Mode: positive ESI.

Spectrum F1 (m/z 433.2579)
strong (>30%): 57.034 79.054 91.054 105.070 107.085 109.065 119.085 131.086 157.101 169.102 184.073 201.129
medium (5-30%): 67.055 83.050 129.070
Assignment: Formula C25H36O6 ([M+H]+), rings plus double bonds: 8. No structure assigned. RT = 4.3 min.
Fragment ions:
57.034 = C3H5O+
67.055 = C5H7+
79.054 = C6H7+
83.050 = C5H7O+
91.054 = C7H7+
105.070 = C8H9+
107.085 = C8H11+
109.065 = C7H9O+
119.085 = C9H11+
129.070 = C10H9+
131.086 = C10H11+
157.101 = C12H13+
169.102 = C13H13+
184.073 = C9H12O4+•

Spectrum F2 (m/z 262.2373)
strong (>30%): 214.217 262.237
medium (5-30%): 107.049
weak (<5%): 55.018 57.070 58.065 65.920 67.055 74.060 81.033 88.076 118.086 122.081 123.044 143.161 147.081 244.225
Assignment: Composition C14H32NO3+; not identified further. Confidence 0.98. RT = 4.4 min.
Fragment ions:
55.018 = C3H3O+
57.070 = C4H9+
58.065 = C3H8N+
67.055 = C5H7+
74.060 = C3H8NO+
81.033 = C5H5O+
88.076 = C4H10NO+
118.086 = C5H12NO2+
122.081 = C4H12NO3+
214.217 = C13H28NO+ (CH4O2 lost)
262.237 = C14H32NO3+ (precursor)

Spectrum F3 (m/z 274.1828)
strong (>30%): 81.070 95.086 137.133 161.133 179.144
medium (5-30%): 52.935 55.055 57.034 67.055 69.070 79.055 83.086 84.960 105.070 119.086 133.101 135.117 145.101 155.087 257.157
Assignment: Composition C14H28NO2S+; not identified further. Confidence 0.96. RT = 4.5 min.
Fragment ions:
55.055 = C4H7+
57.034 = C3H5O+
67.055 = C5H7+
69.070 = C5H9+
79.055 = C6H7+
81.070 = C6H9+
83.086 = C6H11+
95.086 = C7H11+
105.070 = C8H9+
119.086 = C9H11+
133.101 = C10H13+
135.117 = C10H15+
137.133 = C10H17+
145.101 = C11H13+
161.133 = C12H17+
179.144 = C12H19O+ (C2H9NOS lost)
257.157 = C14H25O2S+ (NH3 lost)

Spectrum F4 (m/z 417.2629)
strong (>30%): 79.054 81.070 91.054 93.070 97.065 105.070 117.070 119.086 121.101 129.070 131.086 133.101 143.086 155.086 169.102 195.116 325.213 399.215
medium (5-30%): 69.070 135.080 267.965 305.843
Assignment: Composition C25H37O5+; not identified further. Confidence 0.99. RT = 4.5 min.
Fragment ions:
69.070 = C5H9+
79.054 = C6H7+
81.070 = C6H9+
91.054 = C7H7+
93.070 = C7H9+
97.065 = C6H9O+
105.070 = C8H9+
117.070 = C9H9+
119.086 = C9H11+
121.101 = C9H13+
129.070 = C10H9+
131.086 = C10H11+
133.101 = C10H13+
135.080 = C9H11O+
143.086 = C11H11+
155.086 = C12H11+
169.102 = C13H13+
195.116 = C15H15+

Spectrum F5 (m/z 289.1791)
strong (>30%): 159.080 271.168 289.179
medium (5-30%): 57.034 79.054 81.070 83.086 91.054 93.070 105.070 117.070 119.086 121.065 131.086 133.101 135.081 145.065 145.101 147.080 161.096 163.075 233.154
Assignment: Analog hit: FA 18:4;O | [M+H-H2O]+ | delta +13.9793 | +O -H2. (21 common, 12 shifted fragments) That gives C18H25O3+. The link is tentative. RT = 4.9 min.
Fragment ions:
57.034 = C3H5O+
79.054 = C6H7+
81.070 = C6H9+
83.086 = C6H11+
91.054 = C7H7+
93.070 = C7H9+
105.070 = C8H9+
117.070 = C9H9+
119.086 = C9H11+
121.065 = C8H9O+
131.086 = C10H11+
133.101 = C10H13+
135.081 = C9H11O+
145.065 = C10H9O+
145.101 = C11H13+
147.080 = C10H11O+
159.080 = C11H11O+
161.096 = C11H13O+
163.075 = C10H11O2+
233.154 = C15H21O2+ (C3H4O lost)
271.168 = C18H23O2+ (H2O lost)
289.179 = C18H25O3+ (precursor)

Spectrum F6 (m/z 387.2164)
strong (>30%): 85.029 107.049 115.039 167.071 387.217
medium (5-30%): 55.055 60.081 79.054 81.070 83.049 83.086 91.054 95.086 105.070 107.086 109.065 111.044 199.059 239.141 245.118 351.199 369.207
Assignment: Composition C23H31O5+; not identified further. Confidence 1.00. RT = 4.9 min.
Fragment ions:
55.055 = C4H7+
79.054 = C6H7+
81.070 = C6H9+
83.049 = C5H7O+
83.086 = C6H11+
85.029 = C4H5O2+
91.054 = C7H7+
95.086 = C7H11+
105.070 = C8H9+
107.049 = C7H7O+
107.086 = C8H11+
109.065 = C7H9O+
111.044 = C6H7O2+
115.039 = C5H7O3+
167.071 = C9H11O3+
199.059 = C9H11O5+
245.118 = C15H17O3+
369.207 = C23H29O4+ (H2O lost)
387.217 = C23H31O5+ (precursor)

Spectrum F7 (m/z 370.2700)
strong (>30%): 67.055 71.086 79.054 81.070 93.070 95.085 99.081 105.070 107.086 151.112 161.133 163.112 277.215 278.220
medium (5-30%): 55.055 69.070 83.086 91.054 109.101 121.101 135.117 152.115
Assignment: Formula C19H35N3O4 ([M+H]+), rings plus double bonds: 4. No structure assigned. RT = 5.0 min.
Fragment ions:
55.055 = C4H7+
67.055 = C5H7+
69.070 = C5H9+
71.086 = C5H11+
79.054 = C6H7+
81.070 = C6H9+
83.086 = C6H11+
91.054 = C7H7+
93.070 = C7H9+
95.085 = C7H11+
99.081 = C6H11O+
105.070 = C8H9+
107.086 = C8H11+
109.101 = C8H13+
121.101 = C9H13+
135.117 = C10H15+
151.112 = C10H15O+
161.133 = C12H17+
163.112 = C11H15O+
277.215 = C18H29O2+ (CH7N3O2 lost)

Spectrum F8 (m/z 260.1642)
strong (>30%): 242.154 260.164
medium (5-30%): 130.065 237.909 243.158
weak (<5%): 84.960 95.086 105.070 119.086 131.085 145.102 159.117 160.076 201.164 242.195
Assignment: Ion C16H22NO2+, likely [M+H]+ of C16H21NO2; structure open. Confidence 0.75. RT = 5.4 min.
Fragment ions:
105.070 = C8H9+
130.065 = C9H8N+
145.102 = C11H13+
201.164 = C15H21+ (CHNO2 lost)
242.154 = C16H20NO+ (H2O lost)
260.164 = C16H22NO2+ (precursor)
Structure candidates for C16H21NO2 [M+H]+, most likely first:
8-(1H-indol-3-yl)octanoic acid, O=C(O)CCCCCCCc1c[nH]c2ccccc12: 0.31
8-(1H-indol-2-yl)octanoic acid, O=C(O)CCCCCCCc1cc2ccccc2[nH]1: 0.15
8-indol-1-yloctanoic acid, O=C(O)CCCCCCCn1ccc2ccccc21: 0.06
other: 0.48

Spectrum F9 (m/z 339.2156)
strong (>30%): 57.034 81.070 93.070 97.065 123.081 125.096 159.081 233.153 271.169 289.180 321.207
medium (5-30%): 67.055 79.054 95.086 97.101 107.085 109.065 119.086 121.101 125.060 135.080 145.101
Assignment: Composition C19H31O5+; not identified further. Confidence 1.00. RT = 5.8 min.
Fragment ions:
57.034 = C3H5O+
67.055 = C5H7+
79.054 = C6H7+
81.070 = C6H9+
93.070 = C7H9+
95.086 = C7H11+
97.065 = C6H9O+
97.101 = C7H13+
107.085 = C8H11+
109.065 = C7H9O+
119.086 = C9H11+
121.101 = C9H13+
123.081 = C8H11O+
125.060 = C7H9O2+
125.096 = C8H13O+
135.080 = C9H11O+
145.101 = C11H13+
159.081 = C11H11O+
233.153 = C15H21O2+
271.169 = C18H23O2+ (CH8O3 lost)
289.180 = C18H25O3+ (CH6O2 lost)
321.207 = C19H29O4+ (H2O lost)

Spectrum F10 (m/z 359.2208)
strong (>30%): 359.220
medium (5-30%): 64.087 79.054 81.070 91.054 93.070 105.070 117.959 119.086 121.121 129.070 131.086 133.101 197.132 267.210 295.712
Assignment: Composition C22H31O4+; not identified further. Confidence 0.91. RT = 5.9 min.
Fragment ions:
79.054 = C6H7+
81.070 = C6H9+
91.054 = C7H7+
93.070 = C7H9+
105.070 = C8H9+
119.086 = C9H11+
129.070 = C10H9+
131.086 = C10H11+
133.101 = C10H13+
197.132 = C15H17+
267.210 = C20H27+ (C2H4O4 lost)
359.220 = C22H31O4+ (precursor)

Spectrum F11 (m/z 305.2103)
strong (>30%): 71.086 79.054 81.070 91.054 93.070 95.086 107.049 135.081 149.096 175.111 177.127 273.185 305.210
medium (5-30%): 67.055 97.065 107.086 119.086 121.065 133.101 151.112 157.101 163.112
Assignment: Level 3: related to FA 18:4, with +CO (+27.9949 Da). (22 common, 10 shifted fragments) Likely C19H28O3, observed as [M+H]+. The formula is firmer than the structure. RT = 6.0 min.
Fragment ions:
67.055 = C5H7+
71.086 = C5H11+
79.054 = C6H7+
81.070 = C6H9+
91.054 = C7H7+
93.070 = C7H9+
95.086 = C7H11+
97.065 = C6H9O+
107.049 = C7H7O+
107.086 = C8H11+
119.086 = C9H11+
121.065 = C8H9O+
133.101 = C10H13+
135.081 = C9H11O+
149.096 = C10H13O+
151.112 = C10H15O+
157.101 = C12H13+
163.112 = C11H15O+
175.111 = C12H15O+
177.127 = C12H17O+
305.210 = C19H29O3+ (precursor)

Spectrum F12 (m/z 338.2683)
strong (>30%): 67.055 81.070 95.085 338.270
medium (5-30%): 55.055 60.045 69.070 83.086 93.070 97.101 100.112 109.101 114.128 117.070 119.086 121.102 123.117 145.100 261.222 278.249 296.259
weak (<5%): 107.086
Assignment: Composition C20H36NO3+; not identified further. Confidence 0.99. RT = 6.8 min.
Fragment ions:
55.055 = C4H7+
60.045 = C2H6NO+
67.055 = C5H7+
69.070 = C5H9+
81.070 = C6H9+
83.086 = C6H11+
93.070 = C7H9+
95.085 = C7H11+
97.101 = C7H13+
100.112 = C6H14N+
107.086 = C8H11+
109.101 = C8H13+
114.128 = C7H16N+
117.070 = C9H9+
119.086 = C9H11+
121.102 = C9H13+
123.117 = C9H15+
261.222 = C18H29O+ (C2H7NO2 lost)
278.249 = C18H32NO+ (C2H4O2 lost)
296.259 = C18H34NO2+ (C2H2O lost)
338.270 = C20H36NO3+ (precursor)

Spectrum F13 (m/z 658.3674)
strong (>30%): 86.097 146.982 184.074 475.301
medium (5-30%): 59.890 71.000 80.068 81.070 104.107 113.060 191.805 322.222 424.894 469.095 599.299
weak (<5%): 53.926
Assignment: Composition C31H58NNaO10P+; not identified further. Confidence 0.99. RT = 6.9 min.
Fragment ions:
81.070 = C6H9+
86.097 = C5H12N+
104.107 = C5H14NO+
113.060 = C6H9O2+
146.982 = C2H5NaO4P+
322.222 = C15H32NO6+

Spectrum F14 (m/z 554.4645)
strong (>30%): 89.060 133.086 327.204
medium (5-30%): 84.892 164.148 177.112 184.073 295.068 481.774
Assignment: Ion C29H64NO8+, likely [M+NH4]+ of C29H60O8; structure open. Confidence 0.98. RT = 7.4 min.
Structure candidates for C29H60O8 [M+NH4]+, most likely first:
CCCCCCCCCCCCCCCOCCOCCOCCOCCOCCOCCOCCO: 0.24
CCCCCCCCCCCCCC(C)OCCOCCOCCOCCOCCOCCOCCO (in silico): 0.06
other: 0.70

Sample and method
Species: Mus musculus
Instrument: Q Exactive
Preparation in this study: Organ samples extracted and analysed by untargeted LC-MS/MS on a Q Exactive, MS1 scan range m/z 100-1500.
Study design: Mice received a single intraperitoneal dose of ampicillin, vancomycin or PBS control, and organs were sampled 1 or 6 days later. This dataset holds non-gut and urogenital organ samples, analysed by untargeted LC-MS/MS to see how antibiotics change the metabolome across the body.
Sex: female
Material: heart
Title: ABX 3D Mouse Plates 22-28
